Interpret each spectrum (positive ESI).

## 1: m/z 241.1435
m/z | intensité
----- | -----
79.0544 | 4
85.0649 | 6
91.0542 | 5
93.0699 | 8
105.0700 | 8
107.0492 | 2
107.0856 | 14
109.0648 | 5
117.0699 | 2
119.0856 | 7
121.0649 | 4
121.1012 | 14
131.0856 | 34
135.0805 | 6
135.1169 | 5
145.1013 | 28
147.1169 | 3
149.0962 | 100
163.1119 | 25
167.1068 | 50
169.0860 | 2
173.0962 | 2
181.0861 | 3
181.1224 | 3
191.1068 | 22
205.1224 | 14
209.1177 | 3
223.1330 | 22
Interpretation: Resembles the [M+H]+ spectrum of 12-hydroxyjasmonic acid (O=C(O)CC1CCC(=O)C1CC=CCCO, m/z 227.1278); the precursor differs by +CH2. 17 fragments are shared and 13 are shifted. Ion C13H21O4+, neutral C13H20O4. The formula is firmer than the structure. Eluted at 389 s.
Annotated peaks: m/z 223.1330 C13H19O3+; m/z 209.1177 C12H17O3+; m/z 205.1224 C13H17O2+; m/z 191.1068 C12H15O2+; m/z 181.1224 C11H17O2+; m/z 181.0861 C10H13O3+; m/z 173.0962 C12H13O+; m/z 169.0860 C9H13O3+; m/z 167.1068 C10H15O2+; m/z 163.1119 C11H15O+; m/z 149.0962 C10H13O+; m/z 145.1013 C11H13+; m/z 135.1169 C10H15+; m/z 135.0805 C9H11O+; m/z 121.0649 C8H9O+; m/z 119.0856 C9H11+; m/z 117.0699 C9H9+; m/z 109.0648 C7H9O+; m/z 107.0856 C8H11+; m/z 107.0492 C7H7O+; m/z 105.0700 C8H9+; m/z 93.0699 C7H9+; m/z 91.0542 C7H7+; m/z 85.0649 C5H9O+; m/z 79.0544 C6H7+

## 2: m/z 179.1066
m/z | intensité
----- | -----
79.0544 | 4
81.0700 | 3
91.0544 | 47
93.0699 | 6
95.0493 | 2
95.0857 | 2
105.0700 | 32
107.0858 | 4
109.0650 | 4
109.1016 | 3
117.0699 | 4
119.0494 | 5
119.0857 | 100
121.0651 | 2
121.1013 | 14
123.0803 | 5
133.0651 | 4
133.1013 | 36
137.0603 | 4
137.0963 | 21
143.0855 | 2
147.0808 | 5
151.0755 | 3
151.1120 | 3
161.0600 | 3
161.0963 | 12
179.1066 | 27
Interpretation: The ion is C11H15O2+. Estimated probability 1.00. Eluted at 389 s.
Annotated peaks: m/z 179.1066 C11H15O2+ precursor; m/z 161.0963 C11H13O+; m/z 147.0808 C10H11O+; m/z 137.0963 C9H13O+; m/z 137.0603 C8H9O2+; m/z 119.0857 C9H11+; m/z 119.0494 C8H7O+; m/z 117.0699 C9H9+; m/z 109.0650 C7H9O+; m/z 105.0700 C8H9+; m/z 93.0699 C7H9+; m/z 91.0544 C7H7+

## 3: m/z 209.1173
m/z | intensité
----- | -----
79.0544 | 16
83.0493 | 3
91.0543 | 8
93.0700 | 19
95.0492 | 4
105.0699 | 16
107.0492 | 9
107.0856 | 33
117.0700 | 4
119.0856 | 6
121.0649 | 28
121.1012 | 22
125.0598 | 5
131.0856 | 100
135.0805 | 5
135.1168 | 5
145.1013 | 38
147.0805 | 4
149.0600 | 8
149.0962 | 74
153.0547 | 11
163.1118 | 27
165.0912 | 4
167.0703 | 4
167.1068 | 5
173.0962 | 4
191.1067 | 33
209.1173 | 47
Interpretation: The ion is C12H17O3+. Estimated probability 1.00. Eluted at 390 s.
Annotated peaks: m/z 209.1173 C12H17O3+ precursor; m/z 191.1067 C12H15O2+; m/z 167.1068 C10H15O2+; m/z 167.0703 C9H11O3+; m/z 163.1118 C11H15O+; m/z 153.0547 C8H9O3+; m/z 149.0962 C10H13O+; m/z 149.0600 C9H9O2+; m/z 147.0805 C10H11O+; m/z 145.1013 C11H13+; m/z 135.1168 C10H15+; m/z 135.0805 C9H11O+; m/z 125.0598 C7H9O2+; m/z 121.0649 C8H9O+; m/z 119.0856 C9H11+; m/z 117.0700 C9H9+; m/z 107.0856 C8H11+; m/z 107.0492 C7H7O+; m/z 105.0699 C8H9+; m/z 93.0700 C7H9+; m/z 91.0543 C7H7+; m/z 79.0544 C6H7+

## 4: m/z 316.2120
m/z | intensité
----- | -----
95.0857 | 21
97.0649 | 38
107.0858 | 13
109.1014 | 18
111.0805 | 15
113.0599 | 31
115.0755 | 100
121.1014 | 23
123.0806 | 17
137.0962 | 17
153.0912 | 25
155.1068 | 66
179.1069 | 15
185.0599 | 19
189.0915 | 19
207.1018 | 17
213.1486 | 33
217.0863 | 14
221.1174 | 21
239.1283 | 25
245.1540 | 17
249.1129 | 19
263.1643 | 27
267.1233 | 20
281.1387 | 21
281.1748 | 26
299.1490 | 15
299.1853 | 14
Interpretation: Ion C16H30NO5+, likely [M+NH4]+ of C16H26O5; structure open. Estimated probability 0.98. Eluted at 390 s.
Annotated peaks: m/z 299.1853 C16H27O5+; m/z 281.1748 C16H25O4+; m/z 263.1643 C16H23O3+; m/z 245.1540 C16H21O2+; m/z 239.1283 C13H19O4+; m/z 221.1174 C13H17O3+; m/z 213.1486 C12H21O3+; m/z 155.1068 C9H15O2+; m/z 153.0912 C9H13O2+; m/z 137.0962 C9H13O+; m/z 115.0755 C6H11O2+; m/z 113.0599 C6H9O2+; m/z 111.0805 C7H11O+; m/z 109.1014 C8H13+; m/z 107.0858 C8H11+; m/z 97.0649 C6H9O+; m/z 95.0857 C7H11+

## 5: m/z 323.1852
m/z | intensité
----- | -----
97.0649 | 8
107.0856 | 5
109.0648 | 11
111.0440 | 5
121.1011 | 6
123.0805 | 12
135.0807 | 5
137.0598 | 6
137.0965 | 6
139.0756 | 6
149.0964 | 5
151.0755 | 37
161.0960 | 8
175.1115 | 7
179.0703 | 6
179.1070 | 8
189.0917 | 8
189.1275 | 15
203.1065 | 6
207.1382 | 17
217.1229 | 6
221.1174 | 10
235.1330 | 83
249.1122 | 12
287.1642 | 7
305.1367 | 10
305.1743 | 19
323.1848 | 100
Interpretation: The ion is C18H27O5+. Estimated probability 1.00. Eluted at 391 s.
Annotated peaks: m/z 323.1848 C18H27O5+ precursor; m/z 305.1743 C18H25O4+; m/z 287.1642 C18H23O3+; m/z 249.1122 C14H17O4+; m/z 235.1330 C14H19O3+; m/z 221.1174 C13H17O3+; m/z 217.1229 C14H17O2+; m/z 207.1382 C13H19O2+; m/z 203.1065 C13H15O2+; m/z 189.1275 C13H17O+; m/z 189.0917 C12H13O2+; m/z 179.1070 C11H15O2+; m/z 179.0703 C10H11O3+; m/z 175.1115 C12H15O+; m/z 161.0960 C11H13O+; m/z 151.0755 C9H11O2+; m/z 149.0964 C10H13O+; m/z 139.0756 C8H11O2+; m/z 137.0965 C9H13O+; m/z 137.0598 C8H9O2+; m/z 135.0807 C9H11O+; m/z 111.0440 C6H7O2+; m/z 109.0648 C7H9O+; m/z 107.0856 C8H11+; m/z 97.0649 C6H9O+

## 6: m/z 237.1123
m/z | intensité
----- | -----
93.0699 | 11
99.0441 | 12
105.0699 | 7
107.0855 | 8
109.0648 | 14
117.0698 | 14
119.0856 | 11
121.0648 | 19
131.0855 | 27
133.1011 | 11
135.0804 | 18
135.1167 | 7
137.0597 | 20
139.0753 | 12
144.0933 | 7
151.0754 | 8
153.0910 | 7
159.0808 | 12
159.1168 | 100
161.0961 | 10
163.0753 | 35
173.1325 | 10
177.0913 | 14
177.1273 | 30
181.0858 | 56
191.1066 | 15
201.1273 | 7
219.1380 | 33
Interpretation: The ion is C13H17O4+. Estimated probability 0.99. Eluted at 392 s.
Annotated peaks: m/z 191.1066 C12H15O2+; m/z 181.0858 C10H13O3+; m/z 177.0913 C11H13O2+; m/z 163.0753 C10H11O2+; m/z 161.0961 C11H13O+; m/z 159.1168 C12H15+; m/z 159.0808 C11H11O+; m/z 153.0910 C9H13O2+; m/z 151.0754 C9H11O2+; m/z 139.0753 C8H11O2+; m/z 137.0597 C8H9O2+; m/z 135.1167 C10H15+; m/z 135.0804 C9H11O+; m/z 121.0648 C8H9O+; m/z 119.0856 C9H11+; m/z 117.0698 C9H9+; m/z 109.0648 C7H9O+; m/z 107.0855 C8H11+; m/z 105.0699 C8H9+; m/z 99.0441 C5H7O2+; m/z 93.0699 C7H9+

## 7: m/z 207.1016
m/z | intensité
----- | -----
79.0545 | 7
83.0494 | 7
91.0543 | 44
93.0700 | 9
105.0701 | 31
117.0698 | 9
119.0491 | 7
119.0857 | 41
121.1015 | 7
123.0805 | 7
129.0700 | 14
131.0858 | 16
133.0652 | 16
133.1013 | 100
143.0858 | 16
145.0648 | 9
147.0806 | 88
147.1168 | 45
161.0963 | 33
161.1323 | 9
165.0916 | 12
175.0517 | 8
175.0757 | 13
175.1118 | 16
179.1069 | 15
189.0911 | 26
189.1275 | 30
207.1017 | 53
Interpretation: The ion is C12H15O3+. Estimated probability 1.00. Eluted at 393 s.
Annotated peaks: m/z 207.1017 C12H15O3+ precursor; m/z 189.0911 C12H13O2+; m/z 179.1069 C11H15O2+; m/z 175.0757 C11H11O2+; m/z 165.0916 C10H13O2+; m/z 161.0963 C11H13O+; m/z 147.0806 C10H11O+; m/z 145.0648 C10H9O+; m/z 143.0858 C11H11+; m/z 133.0652 C9H9O+; m/z 129.0700 C10H9+; m/z 119.0857 C9H11+; m/z 119.0491 C8H7O+; m/z 117.0698 C9H9+; m/z 105.0701 C8H9+; m/z 93.0700 C7H9+; m/z 91.0543 C7H7+; m/z 83.0494 C5H7O+; m/z 79.0545 C6H7+

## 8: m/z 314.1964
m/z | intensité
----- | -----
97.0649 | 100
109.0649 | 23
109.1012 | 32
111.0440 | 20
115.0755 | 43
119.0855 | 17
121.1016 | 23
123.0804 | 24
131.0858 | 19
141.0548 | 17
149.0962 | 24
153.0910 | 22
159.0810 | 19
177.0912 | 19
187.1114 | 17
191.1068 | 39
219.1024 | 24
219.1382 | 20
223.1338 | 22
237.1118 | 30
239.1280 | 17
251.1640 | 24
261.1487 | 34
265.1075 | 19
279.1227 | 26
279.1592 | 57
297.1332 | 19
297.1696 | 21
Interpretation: The ion is C16H28NO5+. Estimated probability 0.99. Eluted at 393 s.
Annotated peaks: m/z 297.1696 C16H25O5+; m/z 279.1592 C16H23O4+; m/z 261.1487 C16H21O3+; m/z 251.1640 C15H23O3+; m/z 239.1280 C13H19O4+; m/z 237.1118 C13H17O4+; m/z 223.1338 C13H19O3+; m/z 219.1382 C14H19O2+; m/z 219.1024 C13H15O3+; m/z 187.1114 C13H15O+; m/z 159.0810 C11H11O+; m/z 153.0910 C9H13O2+; m/z 149.0962 C10H13O+; m/z 141.0548 C7H9O3+; m/z 119.0855 C9H11+; m/z 115.0755 C6H11O2+; m/z 111.0440 C6H7O2+; m/z 109.1012 C8H13+; m/z 109.0649 C7H9O+; m/z 97.0649 C6H9O+

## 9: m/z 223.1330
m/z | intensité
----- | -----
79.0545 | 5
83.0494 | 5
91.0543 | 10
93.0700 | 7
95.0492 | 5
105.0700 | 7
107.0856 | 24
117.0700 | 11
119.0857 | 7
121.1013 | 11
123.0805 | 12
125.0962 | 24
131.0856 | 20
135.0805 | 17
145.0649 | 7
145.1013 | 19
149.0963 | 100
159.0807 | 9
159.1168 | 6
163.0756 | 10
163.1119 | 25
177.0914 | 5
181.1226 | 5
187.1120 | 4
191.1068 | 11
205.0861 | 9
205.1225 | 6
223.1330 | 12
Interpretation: The ion is C13H19O3+. Estimated probability 1.00. Eluted at 394 s.
Annotated peaks: m/z 223.1330 C13H19O3+ precursor; m/z 205.1225 C13H17O2+; m/z 191.1068 C12H15O2+; m/z 187.1120 C13H15O+; m/z 181.1226 C11H17O2+; m/z 177.0914 C11H13O2+; m/z 163.1119 C11H15O+; m/z 163.0756 C10H11O2+; m/z 159.1168 C12H15+; m/z 159.0807 C11H11O+; m/z 149.0963 C10H13O+; m/z 145.1013 C11H13+; m/z 145.0649 C10H9O+; m/z 135.0805 C9H11O+; m/z 125.0962 C8H13O+; m/z 119.0857 C9H11+; m/z 117.0700 C9H9+; m/z 107.0856 C8H11+; m/z 105.0700 C8H9+; m/z 95.0492 C6H7O+; m/z 93.0700 C7H9+; m/z 91.0543 C7H7+; m/z 83.0494 C5H7O+; m/z 79.0545 C6H7+

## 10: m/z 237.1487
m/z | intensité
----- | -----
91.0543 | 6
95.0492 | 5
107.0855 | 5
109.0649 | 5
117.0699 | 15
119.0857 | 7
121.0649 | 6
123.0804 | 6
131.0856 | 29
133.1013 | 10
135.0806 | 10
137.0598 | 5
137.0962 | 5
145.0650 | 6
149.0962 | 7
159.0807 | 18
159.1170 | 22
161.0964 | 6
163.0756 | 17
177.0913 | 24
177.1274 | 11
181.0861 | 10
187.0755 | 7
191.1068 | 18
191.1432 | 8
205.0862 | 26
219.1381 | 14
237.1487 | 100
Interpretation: The ion is C14H21O3+. Estimated probability 1.00. Eluted at 395 s.
Annotated peaks: m/z 237.1487 C14H21O3+ precursor; m/z 219.1381 C14H19O2+; m/z 191.1432 C13H19O+; m/z 191.1068 C12H15O2+; m/z 181.0861 C10H13O3+; m/z 177.1274 C12H17O+; m/z 177.0913 C11H13O2+; m/z 163.0756 C10H11O2+; m/z 161.0964 C11H13O+; m/z 159.1170 C12H15+; m/z 159.0807 C11H11O+; m/z 149.0962 C10H13O+; m/z 137.0962 C9H13O+; m/z 137.0598 C8H9O2+; m/z 135.0806 C9H11O+; m/z 121.0649 C8H9O+; m/z 119.0857 C9H11+; m/z 117.0699 C9H9+; m/z 109.0649 C7H9O+; m/z 107.0855 C8H11+; m/z 95.0492 C6H7O+; m/z 91.0543 C7H7+

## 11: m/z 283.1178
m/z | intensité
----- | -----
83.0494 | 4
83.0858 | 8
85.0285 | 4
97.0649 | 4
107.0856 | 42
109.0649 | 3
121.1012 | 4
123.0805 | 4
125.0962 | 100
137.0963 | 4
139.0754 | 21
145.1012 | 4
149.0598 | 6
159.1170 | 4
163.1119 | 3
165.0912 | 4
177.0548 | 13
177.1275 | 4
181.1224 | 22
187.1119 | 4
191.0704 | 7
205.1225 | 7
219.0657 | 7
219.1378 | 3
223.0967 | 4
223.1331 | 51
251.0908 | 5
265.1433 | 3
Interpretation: The ion is C14H19O6+. Estimated probability 0.98. Eluted at 395 s.
Annotated peaks: m/z 251.0908 C13H15O5+; m/z 219.0657 C12H11O4+; m/z 205.1225 C13H17O2+; m/z 191.0704 C11H11O3+; m/z 181.1224 C11H17O2+; m/z 177.0548 C10H9O3+; m/z 165.0912 C10H13O2+; m/z 149.0598 C9H9O2+; m/z 139.0754 C8H11O2+; m/z 125.0962 C8H13O+; m/z 107.0856 C8H11+; m/z 97.0649 C6H9O+; m/z 83.0858 C6H11+; m/z 83.0494 C5H7O+

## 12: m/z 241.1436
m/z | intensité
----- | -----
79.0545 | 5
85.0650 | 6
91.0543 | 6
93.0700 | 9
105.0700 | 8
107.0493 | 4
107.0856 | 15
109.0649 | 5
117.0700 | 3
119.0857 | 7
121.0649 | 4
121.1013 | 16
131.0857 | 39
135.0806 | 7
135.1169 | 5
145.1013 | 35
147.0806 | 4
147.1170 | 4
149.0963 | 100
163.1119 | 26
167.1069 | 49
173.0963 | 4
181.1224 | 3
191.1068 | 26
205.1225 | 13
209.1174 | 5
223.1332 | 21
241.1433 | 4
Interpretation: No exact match. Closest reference: 12-hydroxyjasmonic acid, O=C(O)CC1CCC(=O)C1CC=CCCO ([M+H]+ 227.1278), shifted by +14.0157 (+CH2). (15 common, 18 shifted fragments) Ion C13H21O4+, neutral C13H20O4. Most simply one more CH2 (methylated form or homolog), position undetermined. Treat the relationship as a lead only. Eluted at 395 s.
Annotated peaks: m/z 241.1433 C13H21O4+ precursor; m/z 223.1332 C13H19O3+; m/z 209.1174 C12H17O3+; m/z 205.1225 C13H17O2+; m/z 191.1068 C12H15O2+; m/z 181.1224 C11H17O2+; m/z 173.0963 C12H13O+; m/z 167.1069 C10H15O2+; m/z 163.1119 C11H15O+; m/z 149.0963 C10H13O+; m/z 147.0806 C10H11O+; m/z 145.1013 C11H13+; m/z 135.1169 C10H15+; m/z 135.0806 C9H11O+; m/z 121.0649 C8H9O+; m/z 119.0857 C9H11+; m/z 117.0700 C9H9+; m/z 109.0649 C7H9O+; m/z 107.0856 C8H11+; m/z 107.0493 C7H7O+; m/z 105.0700 C8H9+; m/z 93.0700 C7H9+; m/z 91.0543 C7H7+; m/z 85.0650 C5H9O+; m/z 79.0545 C6H7+

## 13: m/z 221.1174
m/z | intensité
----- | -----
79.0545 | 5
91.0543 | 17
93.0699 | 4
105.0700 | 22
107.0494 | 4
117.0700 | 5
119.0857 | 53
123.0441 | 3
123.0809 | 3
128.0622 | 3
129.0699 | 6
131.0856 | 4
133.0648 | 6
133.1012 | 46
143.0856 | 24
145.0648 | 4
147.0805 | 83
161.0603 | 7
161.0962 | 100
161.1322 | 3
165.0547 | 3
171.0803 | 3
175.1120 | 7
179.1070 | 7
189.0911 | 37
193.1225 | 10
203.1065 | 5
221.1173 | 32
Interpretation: The ion is C13H17O3+. Estimated probability 1.00. Eluted at 396 s.
Annotated peaks: m/z 221.1173 C13H17O3+ precursor; m/z 203.1065 C13H15O2+; m/z 193.1225 C12H17O2+; m/z 189.0911 C12H13O2+; m/z 179.1070 C11H15O2+; m/z 175.1120 C12H15O+; m/z 161.0962 C11H13O+; m/z 161.0603 C10H9O2+; m/z 147.0805 C10H11O+; m/z 145.0648 C10H9O+; m/z 143.0856 C11H11+; m/z 133.0648 C9H9O+; m/z 129.0699 C10H9+; m/z 119.0857 C9H11+; m/z 117.0700 C9H9+; m/z 105.0700 C8H9+; m/z 91.0543 C7H7+; m/z 79.0545 C6H7+

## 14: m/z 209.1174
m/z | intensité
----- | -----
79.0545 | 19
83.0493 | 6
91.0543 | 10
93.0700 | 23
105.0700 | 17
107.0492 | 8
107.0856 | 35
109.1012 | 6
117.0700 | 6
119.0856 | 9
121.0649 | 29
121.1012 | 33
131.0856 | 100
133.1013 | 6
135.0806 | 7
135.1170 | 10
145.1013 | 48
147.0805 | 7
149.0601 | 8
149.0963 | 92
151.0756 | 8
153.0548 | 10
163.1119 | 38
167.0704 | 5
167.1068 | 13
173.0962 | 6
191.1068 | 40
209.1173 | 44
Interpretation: The ion is C12H17O3+. Estimated probability 1.00. Eluted at 396 s.
Annotated peaks: m/z 209.1173 C12H17O3+ precursor; m/z 191.1068 C12H15O2+; m/z 173.0962 C12H13O+; m/z 167.1068 C10H15O2+; m/z 167.0704 C9H11O3+; m/z 163.1119 C11H15O+; m/z 153.0548 C8H9O3+; m/z 151.0756 C9H11O2+; m/z 149.0963 C10H13O+; m/z 149.0601 C9H9O2+; m/z 147.0805 C10H11O+; m/z 145.1013 C11H13+; m/z 135.1170 C10H15+; m/z 135.0806 C9H11O+; m/z 121.0649 C8H9O+; m/z 119.0856 C9H11+; m/z 117.0700 C9H9+; m/z 109.1012 C8H13+; m/z 107.0856 C8H11+; m/z 107.0492 C7H7O+; m/z 105.0700 C8H9+; m/z 93.0700 C7H9+; m/z 91.0543 C7H7+; m/z 83.0493 C5H7O+; m/z 79.0545 C6H7+

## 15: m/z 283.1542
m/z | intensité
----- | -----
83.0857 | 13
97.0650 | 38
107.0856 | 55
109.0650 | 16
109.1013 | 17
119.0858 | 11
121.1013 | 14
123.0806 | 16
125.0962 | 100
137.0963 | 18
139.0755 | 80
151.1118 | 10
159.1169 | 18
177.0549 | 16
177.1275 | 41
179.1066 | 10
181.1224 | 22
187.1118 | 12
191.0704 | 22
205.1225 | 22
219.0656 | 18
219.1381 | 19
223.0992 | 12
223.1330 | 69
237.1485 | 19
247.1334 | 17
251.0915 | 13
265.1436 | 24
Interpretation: The ion is C15H23O5+. Estimated probability 1.00. Eluted at 397 s.
Annotated peaks: m/z 265.1436 C15H21O4+; m/z 247.1334 C15H19O3+; m/z 237.1485 C14H21O3+; m/z 223.1330 C13H19O3+; m/z 219.1381 C14H19O2+; m/z 205.1225 C13H17O2+; m/z 187.1118 C13H15O+; m/z 181.1224 C11H17O2+; m/z 179.1066 C11H15O2+; m/z 177.1275 C12H17O+; m/z 159.1169 C12H15+; m/z 151.1118 C10H15O+; m/z 139.0755 C8H11O2+; m/z 137.0963 C9H13O+; m/z 125.0962 C8H13O+; m/z 119.0858 C9H11+; m/z 109.1013 C8H13+; m/z 109.0650 C7H9O+; m/z 107.0856 C8H11+; m/z 97.0650 C6H9O+; m/z 83.0857 C6H11+

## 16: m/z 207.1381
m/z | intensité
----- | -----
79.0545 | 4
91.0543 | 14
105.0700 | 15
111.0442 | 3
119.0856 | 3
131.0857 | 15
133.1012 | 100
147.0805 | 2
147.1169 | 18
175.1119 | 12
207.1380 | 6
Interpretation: The ion is C13H19O2+. Estimated probability 1.00. Eluted at 397 s.
Annotated peaks: m/z 207.1380 C13H19O2+ precursor; m/z 175.1119 C12H15O+; m/z 147.1169 C11H15+; m/z 105.0700 C8H9+; m/z 91.0543 C7H7+; m/z 79.0545 C6H7+

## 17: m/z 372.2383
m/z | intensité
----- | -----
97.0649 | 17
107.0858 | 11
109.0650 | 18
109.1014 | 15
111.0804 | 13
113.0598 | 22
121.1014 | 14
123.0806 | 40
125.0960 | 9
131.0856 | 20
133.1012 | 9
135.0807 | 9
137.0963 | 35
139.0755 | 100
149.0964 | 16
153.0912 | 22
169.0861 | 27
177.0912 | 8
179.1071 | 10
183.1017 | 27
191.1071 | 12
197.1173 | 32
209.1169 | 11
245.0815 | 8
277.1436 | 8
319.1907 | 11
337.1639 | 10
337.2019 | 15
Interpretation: The ion is C19H34NO6+. Estimated probability 1.00. Eluted at 397 s.
Annotated peaks: m/z 337.2019 C19H29O5+; m/z 319.1907 C19H27O4+; m/z 277.1436 C16H21O4+; m/z 209.1169 C12H17O3+; m/z 197.1173 C11H17O3+; m/z 191.1071 C12H15O2+; m/z 183.1017 C10H15O3+; m/z 179.1071 C11H15O2+; m/z 177.0912 C11H13O2+; m/z 169.0861 C9H13O3+; m/z 153.0912 C9H13O2+; m/z 149.0964 C10H13O+; m/z 139.0755 C8H11O2+; m/z 137.0963 C9H13O+; m/z 135.0807 C9H11O+; m/z 125.0960 C8H13O+; m/z 113.0598 C6H9O2+; m/z 111.0804 C7H11O+; m/z 109.1014 C8H13+; m/z 109.0650 C7H9O+; m/z 107.0858 C8H11+; m/z 97.0649 C6H9O+

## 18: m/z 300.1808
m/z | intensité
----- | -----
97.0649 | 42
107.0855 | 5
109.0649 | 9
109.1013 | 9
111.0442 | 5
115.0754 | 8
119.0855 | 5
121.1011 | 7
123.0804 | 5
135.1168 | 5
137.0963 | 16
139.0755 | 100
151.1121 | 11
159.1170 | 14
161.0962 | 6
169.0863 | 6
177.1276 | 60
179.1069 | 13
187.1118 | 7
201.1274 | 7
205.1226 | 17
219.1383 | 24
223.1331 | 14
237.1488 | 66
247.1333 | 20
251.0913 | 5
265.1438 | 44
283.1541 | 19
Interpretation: Ion C15H26NO5+, likely [M+NH4]+ of C15H22O5; structure open. Estimated probability 0.99. Eluted at 398 s.
Annotated peaks: m/z 283.1541 C15H23O5+; m/z 265.1438 C15H21O4+; m/z 247.1333 C15H19O3+; m/z 237.1488 C14H21O3+; m/z 223.1331 C13H19O3+; m/z 219.1383 C14H19O2+; m/z 205.1226 C13H17O2+; m/z 201.1274 C14H17O+; m/z 187.1118 C13H15O+; m/z 179.1069 C11H15O2+; m/z 177.1276 C12H17O+; m/z 169.0863 C9H13O3+; m/z 161.0962 C11H13O+; m/z 159.1170 C12H15+; m/z 151.1121 C10H15O+; m/z 139.0755 C8H11O2+; m/z 137.0963 C9H13O+; m/z 135.1168 C10H15+; m/z 119.0855 C9H11+; m/z 115.0754 C6H11O2+; m/z 111.0442 C6H7O2+; m/z 109.1013 C8H13+; m/z 109.0649 C7H9O+; m/z 107.0855 C8H11+; m/z 97.0649 C6H9O+

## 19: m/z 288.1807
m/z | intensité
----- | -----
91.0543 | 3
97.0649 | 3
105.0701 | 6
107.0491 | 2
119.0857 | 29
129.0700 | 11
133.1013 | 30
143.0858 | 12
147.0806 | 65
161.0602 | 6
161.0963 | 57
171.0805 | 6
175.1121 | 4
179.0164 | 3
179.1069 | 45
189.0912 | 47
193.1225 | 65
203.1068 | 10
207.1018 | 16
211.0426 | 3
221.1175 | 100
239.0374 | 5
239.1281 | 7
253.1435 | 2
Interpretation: Ion C14H26NO5+, likely [M+NH4]+ of C14H22O5; structure open. Estimated probability 0.99. Eluted at 398 s.
Annotated peaks: m/z 239.1281 C13H19O4+; m/z 221.1175 C13H17O3+; m/z 207.1018 C12H15O3+; m/z 203.1068 C13H15O2+; m/z 193.1225 C12H17O2+; m/z 189.0912 C12H13O2+; m/z 179.1069 C11H15O2+; m/z 171.0805 C12H11O+; m/z 161.0963 C11H13O+; m/z 147.0806 C10H11O+; m/z 143.0858 C11H11+; m/z 129.0700 C10H9+; m/z 119.0857 C9H11+; m/z 105.0701 C8H9+

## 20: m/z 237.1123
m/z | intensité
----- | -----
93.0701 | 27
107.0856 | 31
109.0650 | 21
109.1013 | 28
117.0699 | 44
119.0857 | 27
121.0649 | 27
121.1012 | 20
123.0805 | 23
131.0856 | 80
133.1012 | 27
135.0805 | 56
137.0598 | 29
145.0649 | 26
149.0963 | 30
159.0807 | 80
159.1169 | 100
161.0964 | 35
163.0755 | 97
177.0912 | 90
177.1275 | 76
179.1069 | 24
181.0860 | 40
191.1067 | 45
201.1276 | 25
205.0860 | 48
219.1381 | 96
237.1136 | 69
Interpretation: The ion is C13H17O4+. Estimated probability 0.99. Eluted at 399 s.
Annotated peaks: m/z 237.1136 C13H17O4+ precursor; m/z 205.0860 C12H13O3+; m/z 191.1067 C12H15O2+; m/z 181.0860 C10H13O3+; m/z 179.1069 C11H15O2+; m/z 177.0912 C11H13O2+; m/z 163.0755 C10H11O2+; m/z 161.0964 C11H13O+; m/z 159.1169 C12H15+; m/z 159.0807 C11H11O+; m/z 149.0963 C10H13O+; m/z 145.0649 C10H9O+; m/z 137.0598 C8H9O2+; m/z 135.0805 C9H11O+; m/z 121.0649 C8H9O+; m/z 119.0857 C9H11+; m/z 117.0699 C9H9+; m/z 109.1013 C8H13+; m/z 109.0650 C7H9O+; m/z 107.0856 C8H11+; m/z 93.0701 C7H9+

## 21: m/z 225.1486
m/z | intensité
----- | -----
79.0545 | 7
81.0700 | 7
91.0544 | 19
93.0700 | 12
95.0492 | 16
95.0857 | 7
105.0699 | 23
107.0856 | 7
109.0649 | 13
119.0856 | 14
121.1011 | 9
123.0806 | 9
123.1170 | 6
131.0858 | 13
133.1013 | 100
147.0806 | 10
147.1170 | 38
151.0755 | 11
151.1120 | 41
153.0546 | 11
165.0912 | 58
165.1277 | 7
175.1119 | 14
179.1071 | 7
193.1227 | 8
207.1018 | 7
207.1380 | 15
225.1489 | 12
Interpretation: Ion C13H21O3+, likely [M+H]+ of C13H20O3; structure open. Estimated probability 0.94. Eluted at 400 s.
Annotated peaks: m/z 225.1489 C13H21O3+ precursor; m/z 207.1380 C13H19O2+; m/z 193.1227 C12H17O2+; m/z 179.1071 C11H15O2+; m/z 175.1119 C12H15O+; m/z 165.1277 C11H17O+; m/z 165.0912 C10H13O2+; m/z 153.0546 C8H9O3+; m/z 151.1120 C10H15O+; m/z 151.0755 C9H11O2+; m/z 147.1170 C11H15+; m/z 147.0806 C10H11O+; m/z 123.1170 C9H15+; m/z 119.0856 C9H11+; m/z 109.0649 C7H9O+; m/z 107.0856 C8H11+; m/z 105.0699 C8H9+; m/z 95.0857 C7H11+; m/z 95.0492 C6H7O+; m/z 93.0700 C7H9+; m/z 91.0544 C7H7+; m/z 81.0700 C6H9+; m/z 79.0545 C6H7+
Candidates for C13H20O3 [M+H]+, with the chance of each: Methyl jasmonate, CCC=CCC1C(=O)CCC1CC(=O)OC (0.22); none of these (0.78)

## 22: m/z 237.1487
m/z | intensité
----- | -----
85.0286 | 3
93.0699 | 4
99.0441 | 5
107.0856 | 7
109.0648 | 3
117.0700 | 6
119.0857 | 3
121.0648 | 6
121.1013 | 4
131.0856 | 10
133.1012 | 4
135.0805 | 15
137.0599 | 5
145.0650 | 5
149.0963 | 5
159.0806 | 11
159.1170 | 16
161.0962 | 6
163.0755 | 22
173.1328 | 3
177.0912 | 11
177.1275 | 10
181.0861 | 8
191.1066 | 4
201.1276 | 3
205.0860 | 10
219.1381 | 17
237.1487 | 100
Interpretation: The ion is C14H21O3+. Estimated probability 1.00. Co-elutes with scan 18, which gives this ion as a fragment: possibly formed in the source. Eluted at 401 s.
Annotated peaks: m/z 237.1487 C14H21O3+ precursor; m/z 219.1381 C14H19O2+; m/z 201.1276 C14H17O+; m/z 191.1066 C12H15O2+; m/z 181.0861 C10H13O3+; m/z 177.1275 C12H17O+; m/z 177.0912 C11H13O2+; m/z 173.1328 C13H17+; m/z 163.0755 C10H11O2+; m/z 161.0962 C11H13O+; m/z 159.1170 C12H15+; m/z 159.0806 C11H11O+; m/z 149.0963 C10H13O+; m/z 137.0599 C8H9O2+; m/z 135.0805 C9H11O+; m/z 121.0648 C8H9O+; m/z 119.0857 C9H11+; m/z 117.0700 C9H9+; m/z 109.0648 C7H9O+; m/z 107.0856 C8H11+; m/z 99.0441 C5H7O2+; m/z 93.0699 C7H9+; m/z 85.0286 C4H5O2+

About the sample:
Sample origin: Pseudo-nitzschia cuspidata
MS platform: Q Exactive
Treatment: jasmonic acid
Method: Q Exactive
Project: 220420 PcuspJA EnvMetabOrbi
Accession: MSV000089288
